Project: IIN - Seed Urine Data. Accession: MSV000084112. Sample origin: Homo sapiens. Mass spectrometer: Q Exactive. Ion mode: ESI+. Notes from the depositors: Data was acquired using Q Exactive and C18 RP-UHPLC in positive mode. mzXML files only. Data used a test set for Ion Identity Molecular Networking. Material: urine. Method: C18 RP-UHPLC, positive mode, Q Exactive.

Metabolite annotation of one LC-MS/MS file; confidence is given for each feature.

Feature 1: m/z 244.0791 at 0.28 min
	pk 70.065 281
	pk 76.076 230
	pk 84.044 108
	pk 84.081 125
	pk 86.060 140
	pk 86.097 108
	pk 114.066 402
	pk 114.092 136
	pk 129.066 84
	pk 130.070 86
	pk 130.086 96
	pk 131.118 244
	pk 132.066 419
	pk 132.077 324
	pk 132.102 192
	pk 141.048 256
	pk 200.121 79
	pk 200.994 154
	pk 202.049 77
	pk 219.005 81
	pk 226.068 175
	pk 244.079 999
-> C8H15NNaO6+; most likely C8H15NO6 as [M+Na]+. No structure assigned.
Peaks: 244.079 = C8H15NNaO6+ precursor | 226.068 = C8H13NNaO5+ loss of H2O | 132.102 = C6H14NO2+ loss of C2HNaO4 | 132.066 = C5H10NO3+ loss of C3H5NaO3 | 130.086 = C6H12NO2+ loss of C2H3NaO4 | 114.092 = C6H12NO+ loss of C2H3NaO5 | 86.097 = C5H12N+ loss of C3H3NaO6 | 86.060 = C4H8NO+ loss of C4H7NaO5 | 84.081 = C5H10N+ loss of C3H5NaO6 | 84.044 = C4H6NO+ loss of C4H9NaO5 | 76.076 = C3H10NO+ loss of C5H5NaO5 | 70.065 = C4H8N+ loss of C4H7NaO6
Possible structures for C8H15NO6 [M+Na]+ (probability): N-acetylglucosamine, CC(=O)NC1C(O)OC(CO)C(O)C1O 6% | N-Acetyl-D-Mannosamine, CC(=O)NC(C=O)C(O)C(O)C(O)CO 5% | other 89%

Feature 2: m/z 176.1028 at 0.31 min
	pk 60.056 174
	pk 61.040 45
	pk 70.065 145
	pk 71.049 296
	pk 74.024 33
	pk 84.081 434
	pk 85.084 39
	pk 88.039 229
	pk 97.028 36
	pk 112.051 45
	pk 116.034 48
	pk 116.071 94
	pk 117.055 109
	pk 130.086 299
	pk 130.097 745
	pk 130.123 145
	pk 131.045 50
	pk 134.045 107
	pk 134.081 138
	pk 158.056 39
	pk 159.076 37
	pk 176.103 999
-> C6H14N3O3+; most likely C6H13N3O3 as [M+H]+. No structure assigned.
Peaks: 176.103 = C6H14N3O3+ precursor | 159.076 = C6H11N2O3+ loss of NH3 | 134.081 = C5H12NO3+ loss of CH2N2 | 131.045 = C4H7N2O3+ loss of C2H7N | 130.097 = C5H12N3O+ loss of CH2O2 | 117.055 = C5H9O3+ loss of CH5N3 | 116.071 = C5H10NO2+ loss of CH4N2O | 116.034 = C4H6NO3+ loss of C2H8N2 | 112.051 = C4H6N3O+ loss of C2H8O2 | 97.028 = C5H5O2+ loss of CH9N3O | 88.039 = C3H6NO2+ loss of C3H8N2O | 84.081 = C5H10N+ loss of CH4N2O3 | 74.024 = C2H4NO2+ loss of C4H10N2O | 71.049 = C4H7O+ loss of C2H7N3O2 | 70.065 = C4H8N+ loss of C2H6N2O3
Possible structures for C6H13N3O3 [M+H]+ (probability): 5-Guanidino-2-hydroxypentanoic acid, N=C(N)NCCCC(O)C(=O)O 35% | other 65%

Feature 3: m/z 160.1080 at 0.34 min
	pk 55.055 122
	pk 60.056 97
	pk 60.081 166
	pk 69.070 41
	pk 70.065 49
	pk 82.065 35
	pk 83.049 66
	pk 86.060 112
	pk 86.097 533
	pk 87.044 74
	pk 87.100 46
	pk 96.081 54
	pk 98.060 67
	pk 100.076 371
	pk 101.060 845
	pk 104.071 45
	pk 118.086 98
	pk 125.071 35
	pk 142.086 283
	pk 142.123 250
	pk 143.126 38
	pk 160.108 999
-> C6H14N3O2+; most likely C6H13N3O2 as [M+H]+. No structure assigned.
Peaks: 160.108 = C6H14N3O2+ precursor | 125.071 = C6H9N2O+ loss of H2O + NH3 | 118.086 = C5H12NO2+ loss of CH2N2 | 104.071 = C4H10NO2+ loss of C2H4N2 | 101.060 = C5H9O2+ loss of CH5N3 | 100.076 = C5H10NO+ loss of CH4N2O | 98.060 = C5H8NO+ loss of CH6N2O | 87.044 = C4H7O2+ loss of C2H7N3 | 86.097 = C5H12N+ loss of CH2N2O2 | 86.060 = C4H8NO+ loss of C2H6N2O | 83.049 = C5H7O+ loss of CH7N3O | 82.065 = C5H8N+ loss of CH6N2O2 | 70.065 = C4H8N+ loss of C2H6N2O2 | 69.070 = C5H9+ loss of CH5N3O2 | 60.081 = C3H10N+ loss of C3H4N2O2 | 55.055 = C4H7+ loss of C2H7N3O2
Possible structures for C6H13N3O2 [M+H]+ (probability): delta-guanidinovaleric acid, N=C(N)NCCCCC(=O)O 14% | other 86%

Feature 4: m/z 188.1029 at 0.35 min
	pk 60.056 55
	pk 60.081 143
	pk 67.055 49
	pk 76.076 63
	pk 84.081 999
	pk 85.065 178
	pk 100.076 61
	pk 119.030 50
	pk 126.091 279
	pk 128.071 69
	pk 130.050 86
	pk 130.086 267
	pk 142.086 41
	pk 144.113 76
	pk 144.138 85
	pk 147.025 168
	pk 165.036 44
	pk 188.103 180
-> Composition C7H14N3O3+; not identified further.
Peaks: 188.103 = C7H14N3O3+ precursor | 144.113 = C6H14N3O+ loss of CO2 | 130.086 = C6H12NO2+ loss of CH2N2O | 130.050 = C5H8NO3+ loss of C2H6N2 | 128.071 = C6H10NO2+ loss of CH4N2O | 100.076 = C5H10NO+ loss of C2H4N2O2 | 85.065 = C5H9O+ loss of C2H5N3O2 | 84.081 = C5H10N+ loss of C2H4N2O3 | 76.076 = C3H10NO+ loss of C4H4N2O2 | 67.055 = C5H7+ loss of C2H7N3O3 | 60.081 = C3H10N+ loss of C4H4N2O3
Possible structures for C7H13N3O3 [M+H]+ (probability): 5-guanidino-3-methyl-2-oxopentanoic acid, CC(CCNC(=N)N)C(=O)C(=O)O 11% | 6-(diaminomethylideneamino)-2-oxohexanoic acid, NC(N)=NCCCCC(=O)C(=O)O 5% | other 84%

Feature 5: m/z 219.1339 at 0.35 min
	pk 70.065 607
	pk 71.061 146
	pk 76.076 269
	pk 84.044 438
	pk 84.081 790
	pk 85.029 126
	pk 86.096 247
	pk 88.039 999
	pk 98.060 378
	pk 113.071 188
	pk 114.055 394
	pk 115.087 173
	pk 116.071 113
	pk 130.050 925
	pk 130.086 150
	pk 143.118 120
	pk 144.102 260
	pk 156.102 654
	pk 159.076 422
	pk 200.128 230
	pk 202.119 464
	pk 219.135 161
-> C9H19N2O4+; most likely C9H18N2O4 as [M+H]+. No structure assigned. Class: Carboxylic acids and derivatives.
Peaks: 219.135 = C9H19N2O4+ precursor | 159.076 = C6H11N2O3+ loss of C3H8O | 156.102 = C8H14NO2+ loss of CH5NO2 | 144.102 = C7H14NO2+ loss of C2H5NO2 | 143.118 = C7H15N2O+ loss of C2H4O3 | 130.086 = C6H12NO2+ loss of C3H7NO2 | 130.050 = C5H8NO3+ loss of C4H11NO | 116.071 = C5H10NO2+ loss of C4H9NO2 | 115.087 = C5H11N2O+ loss of C4H8O3 | 114.055 = C5H8NO2+ loss of C4H11NO2 | 113.071 = C5H9N2O+ loss of C4H10O3 | 98.060 = C5H8NO+ loss of C4H11NO3 | 88.039 = C3H6NO2+ loss of C6H13NO2 | 86.096 = C5H12N+ loss of C4H7NO4 | 85.029 = C4H5O2+ loss of C5H14N2O2 | 84.081 = C5H10N+ loss of C4H9NO4 | 84.044 = C4H6NO+ loss of C5H13NO3 | 76.076 = C3H10NO+ loss of C6H9NO3 | 71.061 = C3H7N2+ loss of C6H12O4 | 70.065 = C4H8N+ loss of C5H11NO4
Possible structures for C9H18N2O4 [M+H]+ (probability): 3-hydroxybutyroyl ornithine, CC(O)CC(=O)NC(CCCN)C(=O)O 27% | 2-(5-aminopentanoylamino)-3-hydroxybutanoic acid, CC(O)C(NC(=O)CCCCN)C(=O)O 7% | other 66%

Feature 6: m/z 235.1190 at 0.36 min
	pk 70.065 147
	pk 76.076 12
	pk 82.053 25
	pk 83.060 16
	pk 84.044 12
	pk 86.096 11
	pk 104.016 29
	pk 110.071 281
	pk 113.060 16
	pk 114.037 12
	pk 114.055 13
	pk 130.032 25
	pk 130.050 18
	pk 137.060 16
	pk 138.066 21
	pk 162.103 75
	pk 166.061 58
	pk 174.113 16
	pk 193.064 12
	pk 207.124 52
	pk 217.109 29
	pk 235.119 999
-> [M+H]+ of C11H14N4O2. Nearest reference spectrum Cyclo(his-pro), O=C1NC(Cc2cnc[nH]2)C(=O)N2CCCC12; the fit is partial, so an isomer is as likely. Class: Organic acids and derivatives > Carboxylic acids and derivatives.
Peaks: 235.119 = C11H15N4O2+ precursor | 217.109 = C11H13N4O+ loss of H2O | 207.124 = C10H15N4O+ loss of CO | 166.061 = C7H8N3O2+ loss of C4H7N | 162.103 = C9H12N3+ loss of C2H3NO2 | 138.066 = C6H8N3O+ loss of C5H7NO | 110.071 = C5H8N3+ loss of C6H7NO2 | 70.065 = C4H8N+ loss of C7H7N3O2

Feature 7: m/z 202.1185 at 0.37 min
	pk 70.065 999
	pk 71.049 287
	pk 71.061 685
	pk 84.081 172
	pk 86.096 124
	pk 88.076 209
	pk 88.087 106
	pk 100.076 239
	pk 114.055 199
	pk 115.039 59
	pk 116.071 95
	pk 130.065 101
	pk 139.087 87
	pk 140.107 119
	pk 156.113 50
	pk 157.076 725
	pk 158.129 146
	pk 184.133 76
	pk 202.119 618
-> Composition C8H16N3O3+; not identified further.
Peaks: 202.119 = C8H16N3O3+ precursor | 158.129 = C7H16N3O+ loss of CO2 | 156.113 = C7H14N3O+ loss of CH2O2 | 139.087 = C7H11N2O+ loss of CH5NO2 | 116.071 = C5H10NO2+ loss of C3H6N2O | 115.039 = C5H7O3+ loss of C3H9N3 | 114.055 = C5H8NO2+ loss of C3H8N2O | 100.076 = C5H10NO+ loss of C3H6N2O2 | 88.087 = C3H10N3+ loss of C5H6O3 | 88.076 = C4H10NO+ loss of C4H6N2O2 | 86.096 = C5H12N+ loss of C3H4N2O3 | 84.081 = C5H10N+ loss of C3H6N2O3 | 71.061 = C3H7N2+ loss of C5H9NO3 | 71.049 = C4H7O+ loss of C4H9N3O2 | 70.065 = C4H8N+ loss of C4H8N2O3
Possible structures for C8H15N3O3 [M+H]+ (probability): 5-(3,3'-dimethylguanidino)-2-oxopentanoate, CN=C(NC)NCCCC(=O)C(=O)O 26% | 2-Oxo-5-(3,3-dimethylguanidine-1-yl)pentanoic acid, CN(C)C(N)=NCCCC(=O)C(=O)O 16% | other 58%

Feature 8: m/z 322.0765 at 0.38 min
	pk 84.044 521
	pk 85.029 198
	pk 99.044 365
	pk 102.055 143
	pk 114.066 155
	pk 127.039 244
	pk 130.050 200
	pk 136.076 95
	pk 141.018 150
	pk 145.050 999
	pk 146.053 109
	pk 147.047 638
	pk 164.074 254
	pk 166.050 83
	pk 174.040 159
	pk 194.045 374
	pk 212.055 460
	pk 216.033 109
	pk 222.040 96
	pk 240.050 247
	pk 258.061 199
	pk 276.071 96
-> C11H16NO10+; most likely C11H15NO10 as [M+H]+. No structure assigned. Class: Carboxylic acids and derivatives.
Peaks: 276.071 = C10H14NO8+ loss of CH2O2 | 258.061 = C10H12NO7+ loss of CH2O2 + H2O | 240.050 = C10H10NO6+ loss of CH6O4 | 222.040 = C10H8NO5+ loss of CH8O5 | 212.055 = C9H10NO5+ loss of C2H6O5 | 194.045 = C9H8NO4+ loss of C2H8O6 | 174.040 = C6H8NO5+ loss of C5H8O5 | 166.050 = C8H8NO3+ loss of C3H8O7 | 145.050 = C6H9O4+ loss of C5H7NO6 | 141.018 = C6H5O4+ loss of C5H11NO6 | 136.076 = C8H10NO+ loss of C3H6O9 | 130.050 = C5H8NO3+ loss of C6H8O7 | 127.039 = C6H7O3+ loss of C5H9NO7 | 102.055 = C4H8NO2+ | 99.044 = C5H7O2+ | 85.029 = C4H5O2+ | 84.044 = C4H6NO+
